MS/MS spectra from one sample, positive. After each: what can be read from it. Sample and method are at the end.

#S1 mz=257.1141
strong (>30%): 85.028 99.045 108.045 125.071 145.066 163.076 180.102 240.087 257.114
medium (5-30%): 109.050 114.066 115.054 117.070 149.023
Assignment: C11H17N2O5+; most likely C11H16N2O5 as [M+H]+. No structure assigned. Confidence 0.84. tR 0.4 min.
Assigned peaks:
257.114 precursor
240.087 C11H14NO5+ (NH3 lost)
180.102 C10H14NO2+ (CH3NO3 lost)
163.076 C10H11O2+ (CH6N2O3 lost)
149.023 C8H5O3+
145.066 C10H9O+
125.071 C6H9N2O+
117.070 C9H9+
115.054 C9H7+
108.045 C6H6NO+
99.045 C5H7O2+
85.028 C4H5O2+
Candidates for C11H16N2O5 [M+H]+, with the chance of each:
1-(beta-Ribofuranosyl)-1,4-dihydronicotinamide, NC(=O)C1=CN(C2OC(CO)C(O)C2O)C=CC1 49%
none of these 51%

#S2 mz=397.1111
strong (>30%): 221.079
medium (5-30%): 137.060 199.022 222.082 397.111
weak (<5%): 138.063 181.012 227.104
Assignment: C16H22NaO10+; most likely C16H22O10 as [M+Na]+. No structure assigned. Confidence 0.94. tR 0.6 min.
Assigned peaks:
397.111 precursor
221.079 C10H14NaO4+
199.022 C6H8NaO6+
181.012 C6H6NaO5+
137.060 C8H9O2+

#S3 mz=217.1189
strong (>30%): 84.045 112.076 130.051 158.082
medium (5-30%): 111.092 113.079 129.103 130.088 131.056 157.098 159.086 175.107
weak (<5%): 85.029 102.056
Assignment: C9H17N2O4+; most likely C9H16N2O4 as [M+H]+. No structure assigned. Likely class: Carboxylic acids and derivatives. Confidence 0.99. tR 0.5 min.
Assigned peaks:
158.082 C7H12NO3+ (C2H5NO lost)
157.098 C7H13N2O2+ (C2H4O2 lost)
130.051 C5H8NO3+ (C4H9NO lost)
129.103 C6H13N2O+ (C3H4O3 lost)
112.076 C6H10NO+
111.092 C6H11N2+
84.045 C4H6NO+
Candidates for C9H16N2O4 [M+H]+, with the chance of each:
N-acetyltheanine, CCNC(=O)CCC(NC(C)=O)C(=O)O 21%
none of these 79%

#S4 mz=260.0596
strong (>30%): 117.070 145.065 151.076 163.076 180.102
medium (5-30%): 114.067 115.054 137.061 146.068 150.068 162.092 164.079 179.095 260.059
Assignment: C10H14NO5S+; most likely C10H13NO5S as [M+H]+. No structure assigned. Confidence 0.94. tR 0.4 min.
Assigned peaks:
260.059 precursor
180.102 C10H14NO2+ (SO3 lost)
179.095 C10H13NO2+•
163.076 C10H11O2+ (H3NO3S lost)
162.092 C10H12NO+ (H2O4S lost)
151.076 C9H11O2+
150.068 C9H10O2+•
137.061 C8H9O2+
117.070 C9H9+
115.054 C9H7+
Candidates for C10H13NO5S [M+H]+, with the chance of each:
CC1NCCc2cc(O)c(OS(=O)(=O)O)cc21 (in silico) 4%
O=S(=O)(O)CC1NCCc2cc(O)c(O)cc21 4%
CC1NCCc2cc(OS(=O)(=O)O)c(O)cc21 (in silico) 4%
none of these 88%

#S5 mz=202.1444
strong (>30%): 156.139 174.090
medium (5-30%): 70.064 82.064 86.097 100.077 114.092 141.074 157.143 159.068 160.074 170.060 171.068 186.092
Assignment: C10H20NO3+; most likely C10H19NO3 as [M+H]+. No structure assigned. Likely class: Carboxylic acids and derivatives. Confidence 0.97. tR 0.6 min.
Assigned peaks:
156.139 C9H18NO+ (CH2O2 lost)
114.092 C6H12NO+ (C4H8O2 lost)
100.077 C5H10NO+
86.097 C5H12N+
70.064 C4H8N+
Candidates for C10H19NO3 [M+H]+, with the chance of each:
CC(=O)C(C)NC(CC(C)C)C(=O)O (in silico) 17%
4-methyl-2-(2-oxobutylamino)pentanoic acid, CCC(=O)CNC(CC(C)C)C(=O)O 10%
none of these 73%

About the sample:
Source: Homo sapiens
MS platform: maXis
Clinical group: pregnant
Treatment: before probiotic supplement
Method: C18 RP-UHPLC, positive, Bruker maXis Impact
Material: urine
Study: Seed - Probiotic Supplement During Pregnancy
